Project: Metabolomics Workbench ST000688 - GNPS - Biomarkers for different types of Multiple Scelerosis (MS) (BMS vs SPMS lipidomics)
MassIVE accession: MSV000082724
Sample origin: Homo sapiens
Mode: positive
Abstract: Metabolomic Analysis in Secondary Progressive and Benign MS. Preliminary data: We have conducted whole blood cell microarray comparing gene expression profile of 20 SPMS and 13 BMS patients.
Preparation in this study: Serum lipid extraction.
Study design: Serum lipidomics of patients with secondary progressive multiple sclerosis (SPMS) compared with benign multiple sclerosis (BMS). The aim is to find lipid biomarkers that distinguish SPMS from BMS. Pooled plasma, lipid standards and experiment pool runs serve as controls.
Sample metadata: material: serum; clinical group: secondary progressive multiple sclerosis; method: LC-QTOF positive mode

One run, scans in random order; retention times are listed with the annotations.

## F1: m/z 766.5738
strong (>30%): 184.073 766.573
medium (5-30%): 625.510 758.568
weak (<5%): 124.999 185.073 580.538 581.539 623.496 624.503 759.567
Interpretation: Level 3: PC O-36:5 | C44H80NO7P | [M+H]+. tR 6.3 min.
Assigned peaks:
184.073: C5H15NO4P+
766.573: C44H81NO7P+ (precursor)

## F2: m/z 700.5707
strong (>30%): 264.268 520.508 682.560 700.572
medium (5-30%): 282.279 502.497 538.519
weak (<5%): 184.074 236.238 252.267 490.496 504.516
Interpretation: Fragments are those of a hexosylceramide. Mass fits HexCer 18:1;O2/16:0, C40H77NO8, as [M+H]+. Double-bond positions are not determined. tR 6.2 min.
Assigned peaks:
264.268: C18H34N+
282.279: C18H36NO+
502.497: C34H64NO+
520.508: C34H66NO2+
538.519: C34H68NO3+
682.560: C40H76NO7+ loss of H2O
700.572: C40H78NO8+ (precursor)

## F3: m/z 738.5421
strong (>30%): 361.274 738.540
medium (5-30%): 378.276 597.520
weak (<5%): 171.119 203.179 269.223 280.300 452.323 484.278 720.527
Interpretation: Likely formula C42H76NO7P ([M+H]+, ion C42H77NO7P+). Class: Glycerophospholipids. Estimated probability 0.99. tR 6.9 min.
Assigned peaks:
203.179: C15H23+
280.300: C19H38N+
361.274: C23H37O3+
378.276: C19H41NO4P+
597.520: C40H69O3+
720.527: C42H75NO6P+ loss of H2O
738.540: C42H77NO7P+ (precursor)

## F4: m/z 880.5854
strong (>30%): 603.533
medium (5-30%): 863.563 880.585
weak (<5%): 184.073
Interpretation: Likely formula C45H83O13P ([M+NH4]+, ion C45H87NO13P+). Estimated probability 1.00. tR 5.9 min.
Assigned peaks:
184.073: C5H15NO4P+
603.533: C39H71O4+
863.563: C45H84O13P+ loss of NH3
880.585: C45H87NO13P+ (precursor)

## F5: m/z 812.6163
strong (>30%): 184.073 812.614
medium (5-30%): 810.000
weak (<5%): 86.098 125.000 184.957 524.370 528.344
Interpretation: Fragments are those of a phosphatidylcholine. Mass fits PC 38:3, C46H86NO8P, as [M+H]+. tR 7.2 min.
Assigned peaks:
125.000: C2H6O4P+
184.073: C5H15NO4P+
524.370: C26H55NO7P+
812.614: C46H87NO8P+ (precursor)

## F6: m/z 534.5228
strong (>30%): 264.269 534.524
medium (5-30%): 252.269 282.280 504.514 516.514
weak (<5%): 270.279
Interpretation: Ion formula C35H68NO2+; adduct and structure open. Class: Sphingolipids. Estimated probability 1.00. tR 7.1 min.
Assigned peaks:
252.269: C17H34N+
264.269: C18H34N+
270.279: C17H36NO+
282.280: C18H36NO+
504.514: C34H66NO+ loss of CH2O
516.514: C35H66NO+ loss of H2O
534.524: C35H68NO2+ (precursor)

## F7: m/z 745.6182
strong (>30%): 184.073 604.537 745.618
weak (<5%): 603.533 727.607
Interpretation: [M+H]+ of SM 37:1;O2, C42H85N2O6P (rule-based lipid annotation). tR 7.0 min.
Assigned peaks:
184.073: C5H15NO4P+
745.618: C42H86N2O6P+ (precursor)

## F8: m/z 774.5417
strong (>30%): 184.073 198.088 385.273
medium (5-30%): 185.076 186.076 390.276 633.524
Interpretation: Ion formula C45H77NO7P+; adduct and structure open. Class: Glycerophospholipids. Estimated probability 0.99. tR 6.8 min.
Assigned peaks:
184.073: C5H15NO4P+
198.088: C6H17NO4P+
390.276: C20H41NO4P+
633.524: C43H69O3+

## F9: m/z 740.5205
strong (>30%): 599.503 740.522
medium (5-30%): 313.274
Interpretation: Ion formula C41H75NO8P+; adduct and structure open. Class: Glycerophospholipids. Estimated probability 1.00. tR 6.5 min.
Assigned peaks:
313.274: C19H37O3+
599.503: C39H67O4+
740.522: C41H75NO8P+ (precursor)

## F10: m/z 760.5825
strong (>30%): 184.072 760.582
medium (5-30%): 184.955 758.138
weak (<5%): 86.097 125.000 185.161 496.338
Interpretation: Level 3: PC 34:1 | C42H82NO8P | [M+H]+. tR 6.7 min.
Assigned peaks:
125.000: C2H6O4P+
184.072: C5H15NO4P+
496.338: C24H51NO7P+
760.582: C42H83NO8P+ (precursor)

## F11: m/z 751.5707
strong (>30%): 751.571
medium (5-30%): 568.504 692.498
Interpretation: Lipid SM 36:2;O2 (C41H81N2O6P, [M+Na]+); chains and positions are not fixed. Estimated probability 0.90. tR 6.1 min.
Assigned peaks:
692.498: C38H72NNaO6P+ loss of C3H9N
751.571: C41H81N2NaO6P+ (precursor)

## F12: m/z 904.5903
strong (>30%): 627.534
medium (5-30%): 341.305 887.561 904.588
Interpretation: Likely formula C47H83O13P ([M+NH4]+, ion C47H87NO13P+). Estimated probability 0.99. tR 5.9 min.
Assigned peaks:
341.305: C21H41O3+
627.534: C41H71O4+
887.561: C47H84O13P+ loss of NH3
904.588: C47H87NO13P+ (precursor)

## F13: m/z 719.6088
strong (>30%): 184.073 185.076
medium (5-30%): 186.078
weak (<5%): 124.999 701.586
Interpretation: Fragments are those of a sphingomyelin. Mass fits SM 35:0;O2, C40H83N2O6P, as [M+H]+. tR 6.3 min.
Assigned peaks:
184.073: C5H15NO4P+

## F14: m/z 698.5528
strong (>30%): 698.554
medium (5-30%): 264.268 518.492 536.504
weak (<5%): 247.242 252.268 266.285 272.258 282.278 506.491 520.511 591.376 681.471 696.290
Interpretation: Head-group and chain ions give hexosylceramide: HexCer 18:1;O2/16:1, C40H75NO8, [M+H]+. tR 6.0 min.
Assigned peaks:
252.268: C17H34N+
264.268: C18H34N+
272.258: C16H34NO2+
282.278: C18H36NO+
506.491: C33H64NO2+
518.492: C34H64NO2+
520.511: C34H66NO2+
536.504: C34H66NO3+
698.554: C40H76NO8+ (precursor)

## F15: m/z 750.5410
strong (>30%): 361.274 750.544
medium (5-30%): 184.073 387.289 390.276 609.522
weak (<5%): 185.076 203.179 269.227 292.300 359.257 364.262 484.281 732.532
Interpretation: Ion formula C43H77NO7P+; adduct and structure open. Class: Glycerophospholipids. Estimated probability 0.99. tR 6.9 min.
Assigned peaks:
184.073: C5H15NO4P+
203.179: C15H23+
361.274: C23H37O3+
387.289: C25H39O3+
484.281: C25H43NO6P+
732.532: C43H75NO6P+ loss of H2O
750.544: C43H77NO7P+ (precursor)

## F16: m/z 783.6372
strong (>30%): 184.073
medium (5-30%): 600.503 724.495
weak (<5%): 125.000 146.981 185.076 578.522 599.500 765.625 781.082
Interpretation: Likely formula C45H87N2O6P ([M+H]+, ion C45H88N2O6P+). Class: Sphingolipids. Estimated probability 0.98. tR 6.8 min.
Assigned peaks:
184.073: C5H15NO4P+

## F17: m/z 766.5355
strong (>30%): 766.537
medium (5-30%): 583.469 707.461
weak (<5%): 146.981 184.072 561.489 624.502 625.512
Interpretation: Ion formula C41H78NNaO8P+; adduct and structure open. Class: Glycerophospholipids. Estimated probability 0.98. tR 6.1 min.
Assigned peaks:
146.981: C2H5NaO4P+
624.502: C40H66NO4+
707.461: C38H69NaO8P+ loss of C3H9N
766.537: C41H78NNaO8P+ (precursor)

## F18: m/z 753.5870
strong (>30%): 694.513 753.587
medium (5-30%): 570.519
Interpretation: Lipid SM 36:1;O2 (C41H83N2O6P, [M+Na]+); chains and positions are not fixed. Estimated probability 0.95. tR 6.6 min.
Assigned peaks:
694.513: C38H74NNaO6P+ loss of C3H9N
753.587: C41H83N2NaO6P+ (precursor)

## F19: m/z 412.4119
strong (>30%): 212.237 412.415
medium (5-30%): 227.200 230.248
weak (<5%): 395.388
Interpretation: Likely formula C26H53NO2 ([M+H]+, ion C26H54NO2+). Estimated probability 1.00. tR 5.8 min.
Assigned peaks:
212.237: C14H30N+
227.200: C14H27O2+
230.248: C14H32NO+
412.415: C26H54NO2+ (precursor)
Possible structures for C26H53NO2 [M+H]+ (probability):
CCCCCCCCCCCCNCCOC(=O)CCCCCCCCCCC (in silico) 14%
not listed 86%

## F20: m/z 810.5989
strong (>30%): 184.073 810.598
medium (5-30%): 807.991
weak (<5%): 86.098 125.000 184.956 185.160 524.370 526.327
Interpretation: PC 38:4, C46H84NO8P, [M+H]+; phosphatidylcholine by its class-specific fragments. tR 6.9 min.
Assigned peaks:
125.000: C2H6O4P+
184.073: C5H15NO4P+
524.370: C26H55NO7P+
810.598: C46H85NO8P+ (precursor)

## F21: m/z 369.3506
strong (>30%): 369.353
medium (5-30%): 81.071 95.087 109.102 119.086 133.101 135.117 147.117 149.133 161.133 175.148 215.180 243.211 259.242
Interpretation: Ion formula C27H45+; adduct and structure open. Class: Steroids and steroid derivatives. Estimated probability 1.00. tR 6.0 min.
Assigned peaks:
95.087: C7H11+
109.102: C8H13+
119.086: C9H11+
133.101: C10H13+
135.117: C10H15+
147.117: C11H15+
149.133: C11H17+
161.133: C12H17+
175.148: C13H19+
215.180: C16H23+
243.211: C18H27+
259.242: C19H31+
369.353: C27H45+ (precursor)

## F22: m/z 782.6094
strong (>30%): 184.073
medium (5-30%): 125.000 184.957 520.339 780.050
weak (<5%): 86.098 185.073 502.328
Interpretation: The ion is best explained as C45H85NO7P+. tR 6.0 min.
Assigned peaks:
125.000: C2H6O4P+
184.073: C5H15NO4P+
520.339: C26H51NO7P+

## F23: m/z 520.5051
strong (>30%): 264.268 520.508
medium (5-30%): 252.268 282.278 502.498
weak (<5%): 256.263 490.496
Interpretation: Ion formula C34H66NO2+; adduct and structure open. Class: Sphingolipids. Estimated probability 1.00. tR 5.9 min.
Assigned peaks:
252.268: C17H34N+
264.268: C18H34N+
282.278: C18H36NO+
502.498: C34H64NO+ loss of H2O
520.508: C34H66NO2+ (precursor)

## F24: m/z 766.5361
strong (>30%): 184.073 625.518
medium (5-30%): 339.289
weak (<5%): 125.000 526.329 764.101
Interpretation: Ion formula C43H77NO8P+; adduct and structure open. Class: Glycerophospholipids. Estimated probability 1.00. tR 6.5 min.
Assigned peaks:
184.073: C5H15NO4P+
339.289: C21H39O3+
526.329: C28H49NO6P+

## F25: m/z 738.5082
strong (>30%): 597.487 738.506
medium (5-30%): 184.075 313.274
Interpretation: Ion formula C41H73NO8P+; adduct and structure open. Class: Glycerophospholipids. Estimated probability 0.99. tR 6.0 min.
Assigned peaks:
184.075: C12H10NO+
313.274: C19H37O3+
597.487: C39H65O4+
738.506: C41H73NO8P+ (precursor)

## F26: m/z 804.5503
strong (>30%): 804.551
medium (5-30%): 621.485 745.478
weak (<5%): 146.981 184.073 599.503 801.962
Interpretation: Likely formula C44H80NO8P ([M+Na]+, ion C44H80NNaO8P+). Class: Glycerophospholipids. Estimated probability 0.92. tR 6.1 min.
Assigned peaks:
146.981: C2H5NaO4P+
745.478: C41H71NaO8P+ loss of C3H9N
804.551: C44H80NNaO8P+ (precursor)

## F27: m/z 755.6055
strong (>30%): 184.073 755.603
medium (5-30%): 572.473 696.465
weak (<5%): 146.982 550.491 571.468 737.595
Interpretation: Likely formula C43H83N2O6P ([M+H]+, ion C43H84N2O6P+). Class: Sphingolipids. Estimated probability 0.98. tR 6.2 min.
Assigned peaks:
184.073: C5H15NO4P+
755.603: C43H84N2O6P+ (precursor)

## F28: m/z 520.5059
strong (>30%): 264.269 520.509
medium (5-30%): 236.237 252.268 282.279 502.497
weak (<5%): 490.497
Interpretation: Cer 18:1;O2/16:0, C34H67NO3, [M+H-H2O]+; ceramide by its class-specific fragments. Double-bond positions are not determined. tR 6.9 min.
Assigned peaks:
236.237: C16H30N+
252.268: C17H34N+
264.269: C18H34N+
282.279: C18H36NO+
502.497: C34H64NO+ loss of H2O
520.509: C34H66NO2+ (precursor)

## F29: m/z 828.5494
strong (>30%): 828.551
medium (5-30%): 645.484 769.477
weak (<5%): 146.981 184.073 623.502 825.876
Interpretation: Likely formula C46H80NO8P ([M+Na]+, ion C46H80NNaO8P+). Class: Glycerophospholipids. Estimated probability 0.92. tR 6.0 min.
Assigned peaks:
146.981: C2H5NaO4P+
769.477: C43H71NaO8P+ loss of C3H9N
828.551: C46H80NNaO8P+ (precursor)

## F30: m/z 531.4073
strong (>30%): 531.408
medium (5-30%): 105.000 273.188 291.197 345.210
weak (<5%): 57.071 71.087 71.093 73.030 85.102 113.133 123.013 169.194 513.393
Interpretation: Level 2: C30H58O5S | [M+H]+ | C(CCC)CCCCCCCCOC(=O)CCSCCC(=O)OCCCCCCC(O)CCCCC Chain isomers are possible. tR 5.8 min.
Assigned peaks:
85.102: C6H13+
105.000: C3H5O2S+
113.133: C8H17+
169.194: C12H25+
273.188: C15H29O2S+
291.197: C18H27O3+
345.210: C18H33O4S+
531.408: C30H59O5S+ (precursor)
